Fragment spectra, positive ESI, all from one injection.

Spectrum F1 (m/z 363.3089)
107.071: 10
111.117: 6
113.132: 2
133.086: 100
135.117: 1
149.024: 11
151.096: 13 "C6H15O4+"
177.111: 12
195.123: 37 "C8H19O5+"
325.283: 1
Assignment: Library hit: 3,6,9,12-Tetraoxatetracosan-1-ol; C20H42O5; [M+H]+; CCCCCCCCCCCCOCCOCCOCCOCCO. Branching and double-bond position are not determined by this spectrum. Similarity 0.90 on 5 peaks. It comes off at 5.7 min.

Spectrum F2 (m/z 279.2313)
107.086: 50 "C8H11+"
109.101: 100 "C8H13+"
121.101: 75
123.117: 84 "C9H15+"
131.086: 25 "C10H11+"
135.117: 61 "C10H15+"
137.132: 43 "C10H17+"
145.101: 26 "C11H13+"
147.117: 52 "C11H15+"
149.023: 54
149.096: 38 "C10H13O+"
149.132: 33 "C11H17+"
163.112: 30 "C11H15O+"
165.127: 25
173.132: 30
243.210: 25 "C18H27+"
261.221: 39 "C18H29O+"
279.231: 93 "C18H31O2+ precursor"
Assignment: [M+H]+ of C18H30O2. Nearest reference: FA 18:3; the fit is partial. Compound class: fatty acid. It comes off at 4.6 min.

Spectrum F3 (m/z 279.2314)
107.086: 47 "C8H11+"
109.101: 76 "C8H13+"
119.086: 15 "C9H11+"
121.101: 61
123.117: 28 "C9H15+"
127.112: 100 "C8H15O+"
135.117: 67 "C10H15+"
137.133: 15 "C10H17+"
145.101: 17 "C11H13+"
147.116: 13 "C11H15+"
149.023: 35
149.132: 26 "C11H17+"
163.112: 24 "C11H15O+"
173.132: 16
233.226: 19 "C17H29+"
243.210: 15 "C18H27+"
261.220: 43 "C18H29O+"
279.231: 49 "C18H31O2+ precursor"
Assignment: Level 4: C18H30O2 | [M+H]+. It comes off at 4.5 min.

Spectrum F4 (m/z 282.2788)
100.076: 40 "C5H10NO+"
107.086: 36 "C8H11+"
109.101: 52 "C8H13+"
111.081: 42 "C7H11O+"
111.117: 72 "C8H15+"
114.091: 51 "C6H12NO+"
121.101: 67
123.117: 26 "C9H15+"
125.096: 38 "C8H13O+"
128.107: 33 "C7H14NO+"
135.117: 81 "C10H15+"
139.112: 26 "C9H15O+"
149.132: 59 "C11H17+"
163.148: 37
177.164: 24
247.242: 86 "C18H31+"
265.252: 59 "C18H33O+"
282.279: 100 "C18H36NO+ precursor"
Assignment: [M+H]+ of C18H35NO. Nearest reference: FA 18:1 amide; the fit is partial. Compound class: fatty acid amide. It comes off at 6.5 min.

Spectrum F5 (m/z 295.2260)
105.070: 29 "C8H9+"
107.086: 46 "C8H11+"
109.101: 43 "C8H13+"
111.081: 37 "C7H11O+"
119.086: 32 "C9H11+"
121.101: 41
125.096: 27
133.101: 54 "C10H13+"
135.117: 47 "C10H15+"
139.112: 27 "C9H15O+"
147.117: 42 "C11H15+"
149.132: 37 "C11H17+"
151.112: 38 "C10H15O+"
161.132: 27 "C12H17+"
165.127: 35 "C11H17O+"
179.143: 21 "C12H19O+"
277.216: 100 "C18H29O2+"
295.227: 60 "C18H31O3+ precursor"
Assignment: Tentative: FA 18:3;O (C18H30O3, [M+H]+). Class: fatty acid. It comes off at 6.3 min.

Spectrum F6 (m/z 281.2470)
105.070: 28 "C8H9+"
107.086: 37 "C8H11+"
109.101: 67 "C8H13+"
111.117: 51 "C8H15+"
119.086: 46 "C9H11+"
121.101: 48
123.117: 42 "C9H15+"
133.101: 75 "C10H13+"
135.117: 40 "C10H15+"
147.117: 64 "C11H15+"
149.132: 40 "C11H17+"
151.111: 27 "C10H15O+"
161.132: 49
163.148: 34 "C12H19+"
175.148: 39
189.164: 30
245.226: 100 "C18H29+"
263.237: 43 "C18H31O+"
Assignment: C18H32O2, [M+H]+: FA 18:2 or an isomer (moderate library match). Compound class: fatty acid. It comes off at 6.6 min.

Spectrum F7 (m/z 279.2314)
107.086: 43 "C8H11+"
109.101: 87 "C8H13+"
113.096: 29
121.101: 50
123.117: 49 "C9H15+"
131.085: 23 "C10H11+"
133.101: 28 "C10H13+"
135.117: 55 "C10H15+"
137.132: 41 "C10H17+"
147.117: 32 "C11H15+"
149.023: 48
149.096: 24 "C10H13O+"
149.132: 27 "C11H17+"
163.112: 23 "C11H15O+"
173.132: 29
243.210: 21 "C18H27+"
261.221: 27 "C18H29O+"
279.231: 100 "C18H31O2+ precursor"
Assignment: Level 3: C18H30O2 | [M+H]+ | FA 18:3 or isomer. Class: fatty acid. It comes off at 4.7 min.

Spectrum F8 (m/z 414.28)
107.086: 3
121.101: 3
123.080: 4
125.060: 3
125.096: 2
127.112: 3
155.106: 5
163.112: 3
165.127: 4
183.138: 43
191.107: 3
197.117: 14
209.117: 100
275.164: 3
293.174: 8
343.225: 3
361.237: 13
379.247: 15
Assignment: Not annotated. It comes off at 4.2 min.

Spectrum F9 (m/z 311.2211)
107.086: 6 "C8H11+"
109.101: 6 "C8H13+"
111.044: 8
121.101: 4
125.096: 8 "C8H13O+"
131.086: 4 "C10H11+"
133.101: 4 "C10H13+"
135.080: 4
135.117: 4 "C10H15+"
149.096: 4
149.132: 4
151.112: 5 "C10H15O+"
153.090: 4
153.127: 5
229.195: 6
247.205: 14 "C17H27O+"
275.200: 13 "C18H27O2+"
293.210: 100 "C18H29O3+"
Assignment: C18H30O4, [M+H]+: FA 18:3;O2 or an isomer (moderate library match). Class: fatty acid. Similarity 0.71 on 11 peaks. It comes off at 5.2 min.

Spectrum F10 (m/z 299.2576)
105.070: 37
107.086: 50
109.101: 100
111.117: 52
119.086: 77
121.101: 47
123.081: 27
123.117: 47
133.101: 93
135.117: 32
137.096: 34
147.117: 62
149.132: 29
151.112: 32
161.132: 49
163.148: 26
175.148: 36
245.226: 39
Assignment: Unassigned. It comes off at 6.6 min.

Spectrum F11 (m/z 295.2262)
105.070: 27 "C8H9+"
107.086: 47 "C8H11+"
109.101: 22 "C8H13+"
119.086: 18 "C9H11+"
121.101: 22
125.096: 21 "C8H13O+"
133.101: 39 "C10H13+"
135.117: 22
147.117: 31 "C11H15+"
149.132: 22 "C11H17+"
151.112: 100 "C10H15O+"
161.132: 43 "C12H17+"
163.148: 14
171.116: 17
231.210: 15 "C17H27+"
241.195: 13 "C18H25+"
249.221: 20 "C17H29O+"
277.216: 89 "C18H29O2+"
Assignment: Tentative: FA 18:3;O (C18H30O3, [M+H]+). The places of the oxygens and of any double bond are not determined. Belongs to fatty acid. It comes off at 5.6 min.

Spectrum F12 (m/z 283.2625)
107.086: 47 "C8H11+"
109.101: 59 "C8H13+"
111.081: 30 "C7H11O+"
111.117: 37 "C8H15+"
115.075: 16 "C6H11O2+"
121.101: 73
123.117: 27 "C9H15+"
125.096: 39 "C8H13O+"
135.117: 100 "C10H15+"
139.112: 43 "C9H15O+"
149.132: 86 "C11H17+"
153.127: 35 "C10H17O+"
163.148: 49
167.143: 19 "C11H19O+"
177.164: 47
191.179: 25
205.194: 16 "C15H25+"
247.242: 52 "C18H31+"
Assignment: [M+H]+ of C18H34O2. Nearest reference: FA 18:1; the fit is partial. (fatty acid). It comes off at 5.9 min.

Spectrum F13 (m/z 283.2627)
107.086: 56 "C8H11+"
109.101: 69 "C8H13+"
111.081: 37 "C7H11O+"
111.117: 38 "C8H15+"
121.101: 89
123.117: 28 "C9H15+"
125.096: 39 "C8H13O+"
135.117: 100 "C10H15+"
137.132: 14 "C10H17+"
139.112: 41 "C9H15O+"
149.132: 76 "C11H17+"
153.127: 32 "C10H17O+"
163.148: 50
167.143: 20 "C11H19O+"
177.164: 34
191.179: 26
247.242: 54 "C18H31+"
265.252: 19 "C18H33O+"
Assignment: [M+H]+ of C18H34O2. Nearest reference: FA 18:1; the fit is partial. Class: fatty acid. It comes off at 5.8 min.

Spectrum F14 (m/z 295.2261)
105.070: 45 "C8H9+"
107.086: 63 "C8H11+"
109.101: 37 "C8H13+"
119.086: 38 "C9H11+"
121.101: 52
125.096: 21
131.085: 18 "C10H11+"
133.101: 36 "C10H13+"
135.117: 72 "C10H15+"
147.117: 46 "C11H15+"
149.132: 36 "C11H17+"
151.111: 86 "C10H15O+"
161.132: 69 "C12H17+"
163.111: 31 "C11H15O+"
171.116: 17
179.143: 100 "C12H19O+"
185.132: 19
277.216: 81 "C18H29O2+"
Assignment: [M+H]+ of C18H30O3. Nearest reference: FA 18:3;O; the fit is partial. (fatty acid). It comes off at 5.5 min.

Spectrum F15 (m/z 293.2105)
105.070: 34 "C8H9+"
107.049: 55
107.086: 57 "C8H11+"
109.101: 31 "C8H13+"
119.086: 43 "C9H11+"
121.101: 30
125.096: 36
131.085: 21 "C10H11+"
133.101: 41 "C10H13+"
137.096: 24
145.101: 22 "C11H13+"
147.117: 40 "C11H15+"
149.096: 100 "C10H13O+"
151.112: 26 "C10H15O+"
163.112: 40 "C11H15O+"
191.143: 21 "C13H19O+"
275.200: 95 "C18H27O2+"
293.210: 23 "C18H29O3+ precursor"
Assignment: Level 3: C18H28O3 | [M+H]+ | 8-[3-oxo-2-[(E)-pent-2-enyl]cyclopenten-1-yl]octanoic acid or isomer | CCC=CCC1=C(CCCCCCCC(=O)O)CCC1=O. (Lipids and lipid-like molecules / Fatty Acyls). It comes off at 4.4 min.

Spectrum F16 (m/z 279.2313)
107.086: 22 "C8H11+"
109.101: 100 "C8H13+"
119.086: 14 "C9H11+"
121.101: 31
123.117: 72 "C9H15+"
131.086: 22 "C10H11+"
135.117: 28 "C10H15+"
137.132: 48 "C10H17+"
145.101: 14 "C11H13+"
149.132: 21 "C11H17+"
151.148: 15 "C11H19+"
159.116: 21
163.112: 14 "C11H15O+"
163.148: 13 "C12H19+"
173.132: 41
177.127: 15 "C12H17O+"
187.148: 15
279.231: 33 "C18H31O2+ precursor"
Assignment: Level 3: C18H30O2 | [M+H]+ | FA 18:3 or isomer. Class: fatty acid. It comes off at 5.4 min.

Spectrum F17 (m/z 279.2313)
107.086: 63 "C8H11+"
109.101: 100 "C8H13+"
113.096: 63
121.101: 59
123.117: 56 "C9H15+"
133.101: 53 "C10H13+"
135.117: 70 "C10H15+"
137.132: 28 "C10H17+"
145.101: 21 "C11H13+"
147.117: 22 "C11H15+"
149.023: 40
149.133: 37 "C11H17+"
153.127: 25
159.117: 21
173.132: 24
243.210: 22 "C18H27+"
261.221: 40 "C18H29O+"
279.231: 72 "C18H31O2+ precursor"
Assignment: C18H30O2, [M+H]+: FA 18:3 or an isomer (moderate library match). Belongs to fatty acid. It comes off at 4.4 min.

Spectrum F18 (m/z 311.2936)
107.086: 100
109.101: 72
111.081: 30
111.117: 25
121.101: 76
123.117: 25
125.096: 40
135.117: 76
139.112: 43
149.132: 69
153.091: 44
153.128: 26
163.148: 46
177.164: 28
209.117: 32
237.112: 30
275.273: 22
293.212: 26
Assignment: Unassigned. It comes off at 6.4 min.

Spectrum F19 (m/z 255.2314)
107.086: 74 "C8H11+"
109.101: 39 "C8H13+"
111.081: 35 "C7H11O+"
111.117: 25 "C8H15+"
121.101: 82
123.117: 39 "C9H15+"
125.096: 50 "C8H13O+"
135.117: 100 "C10H15+"
137.132: 22 "C10H17+"
139.112: 31 "C9H15O+"
149.132: 95
153.127: 37 "C10H17O+"
163.148: 64
167.143: 20 "C11H19O+"
177.163: 21 "C13H21+"
181.159: 16 "C12H21O+"
219.210: 76
237.221: 24
Assignment: Tentative: FA 16:1 (C16H30O2, [M+H]+). Class: fatty acid. It comes off at 6.5 min.

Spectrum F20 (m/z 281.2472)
105.070: 28 "C8H9+"
107.086: 44 "C8H11+"
109.101: 100 "C8H13+"
111.117: 70 "C8H15+"
119.086: 52 "C9H11+"
121.101: 47
123.117: 57 "C9H15+"
133.101: 82 "C10H13+"
135.117: 35 "C10H15+"
137.096: 27 "C9H13O+"
147.117: 62 "C11H15+"
149.132: 39 "C11H17+"
151.111: 27 "C10H15O+"
161.132: 63
163.148: 29 "C12H19+"
175.148: 36
245.226: 99 "C18H29+"
263.237: 42 "C18H31O+"
Assignment: Level 3: C18H32O2 | [M+H]+ | FA 18:2 or isomer. (fatty acid). It comes off at 6.2 min.

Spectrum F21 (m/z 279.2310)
107.086: 52 "C8H11+"
109.101: 100 "C8H13+"
119.086: 20 "C9H11+"
121.101: 57
123.117: 34 "C9H15+"
127.112: 98
131.085: 19 "C10H11+"
133.101: 17 "C10H13+"
135.117: 65 "C10H15+"
137.133: 21 "C10H17+"
145.101: 16 "C11H13+"
149.023: 42
149.096: 20 "C10H13O+"
149.132: 24 "C11H17+"
163.111: 24 "C11H15O+"
243.211: 19 "C18H27+"
261.220: 34 "C18H29O+"
279.231: 69 "C18H31O2+ precursor"
Assignment: Tentative: FA 18:3 (C18H30O2, [M+H]+). Double-bond position and branching are not determined. (fatty acid). It comes off at 4.8 min.

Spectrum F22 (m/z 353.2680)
107.086: 41 "C8H11+"
109.101: 28 "C8H13+"
119.086: 15 "C9H11+"
121.101: 45
123.117: 20 "C9H15+"
131.085: 27 "C10H11+"
133.101: 17 "C10H13+"
135.117: 48 "C10H15+"
145.101: 25 "C11H13+"
147.117: 21 "C11H15+"
149.132: 43 "C11H17+"
159.117: 21 "C12H15+"
161.132: 22 "C12H17+"
163.148: 31 "C12H19+"
173.132: 33 "C13H17+"
187.148: 20 "C14H19+"
243.210: 47 "C18H27+"
261.221: 100 "C18H29O+"
Assignment: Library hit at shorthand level: MG 18:3 | C21H36O4 | [M+H]+. (monoacylglycerol). It comes off at 5.1 min.

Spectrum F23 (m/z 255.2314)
107.086: 57 "C8H11+"
109.101: 54 "C8H13+"
111.081: 31 "C7H11O+"
111.117: 30 "C8H15+"
121.101: 83
123.117: 36 "C9H15+"
125.096: 38 "C8H13O+"
135.117: 100 "C10H15+"
137.132: 20 "C10H17+"
139.111: 42 "C9H15O+"
149.132: 90
153.127: 30 "C10H17O+"
163.148: 60
167.143: 24 "C11H19O+"
177.163: 21 "C13H21+"
181.159: 15 "C12H21O+"
219.210: 81
237.221: 24
Assignment: Tentative: FA 16:1 (C16H30O2, [M+H]+). Compound class: fatty acid. It comes off at 6.7 min.

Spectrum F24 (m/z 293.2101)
105.070: 26 "C8H9+"
107.086: 45 "C8H11+"
109.101: 27 "C8H13+"
119.086: 30 "C9H11+"
121.101: 24
125.096: 31
133.101: 32 "C10H13+"
137.096: 39
145.101: 23 "C11H13+"
147.117: 33 "C11H15+"
149.096: 60 "C10H13O+"
151.111: 75 "C10H15O+"
163.112: 51 "C11H15O+"
177.127: 36 "C12H17O+"
191.143: 27 "C13H19O+"
223.133: 44
275.200: 100 "C18H27O2+"
293.210: 80 "C18H29O3+ precursor"
Assignment: Formula C18H28O3, ion [M+H]+. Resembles 8-[3-oxo-2-[(E)-pent-2-enyl]cyclopenten-1-yl]octanoic acid (CCC=CCC1=C(CCCCCCCC(=O)O)CCC1=O) but not peak for peak; possibly an isomer. Belongs to Lipids and lipid-like molecules > Fatty Acyls. It comes off at 4.3 min.

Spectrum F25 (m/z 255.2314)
107.086: 50 "C8H11+"
109.101: 48 "C8H13+"
111.081: 30 "C7H11O+"
111.117: 26 "C8H15+"
121.101: 69
123.117: 26 "C9H15+"
125.096: 39 "C8H13O+"
135.117: 100 "C10H15+"
137.132: 16 "C10H17+"
139.111: 29 "C9H15O+"
149.132: 83
153.127: 25 "C10H17O+"
163.148: 54
167.143: 16 "C11H19O+"
177.163: 16 "C13H21+"
181.158: 14 "C12H21O+"
219.210: 68
237.221: 23
Assignment: Level 3: C16H30O2 | [M+H]+ | FA 16:1 or isomer. (fatty acid). It comes off at 6.4 min.

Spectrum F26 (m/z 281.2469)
107.086: 31 "C8H11+"
109.101: 60 "C8H13+"
111.117: 42 "C8H15+"
119.086: 41 "C9H11+"
121.101: 35
123.117: 36 "C9H15+"
133.101: 58 "C10H13+"
135.117: 39 "C10H15+"
147.117: 52 "C11H15+"
149.132: 34 "C11H17+"
161.132: 47
163.148: 25 "C12H19+"
165.127: 23 "C11H17O+"
175.148: 33
189.163: 25
221.226: 23 "C16H29+"
245.226: 100 "C18H29+"
263.236: 38 "C18H31O+"
Assignment: Level 3: C18H32O2 | [M+H]+ | FA 18:2 or isomer. (fatty acid). It comes off at 5.7 min.

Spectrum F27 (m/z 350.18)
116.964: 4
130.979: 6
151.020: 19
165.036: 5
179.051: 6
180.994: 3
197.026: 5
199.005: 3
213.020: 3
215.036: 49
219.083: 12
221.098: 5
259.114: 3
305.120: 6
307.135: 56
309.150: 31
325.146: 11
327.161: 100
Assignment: No annotation. It comes off at 6.5 min.

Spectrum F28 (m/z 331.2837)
101.060: 1
103.076: 6
109.101: 94 "C8H13+"
111.117: 12 "C8H15+"
117.091: 4
121.101: 1
123.117: 42 "C9H15+"
125.133: 4 "C9H17+"
135.117: 1 "C10H15+"
137.132: 17 "C10H17+"
139.112: 1
151.148: 6 "C11H19+"
165.163: 5 "C12H21+"
221.226: 6 "C16H29+"
239.236: 14 "C16H31O+"
257.247: 23 "C16H33O2+"
275.256: 2
313.273: 100 "C19H37O3+"
Assignment: Tentative: MG 16:0 (C19H38O4, [M+H]+). (monoacylglycerol). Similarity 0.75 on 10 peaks. It comes off at 6.5 min.

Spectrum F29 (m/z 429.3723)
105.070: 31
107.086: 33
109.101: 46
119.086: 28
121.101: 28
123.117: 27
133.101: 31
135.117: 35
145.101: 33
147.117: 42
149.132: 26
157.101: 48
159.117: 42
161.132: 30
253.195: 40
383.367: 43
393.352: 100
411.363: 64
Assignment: No confident match or formula. It comes off at 6.3 min.

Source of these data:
Listed for the study as a whole: Homo sapiens, Felis catus
Instrument: qExactive
This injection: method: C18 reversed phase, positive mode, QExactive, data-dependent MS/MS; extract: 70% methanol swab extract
Dataset: Fermentation Festival Samples GNPS
Accession: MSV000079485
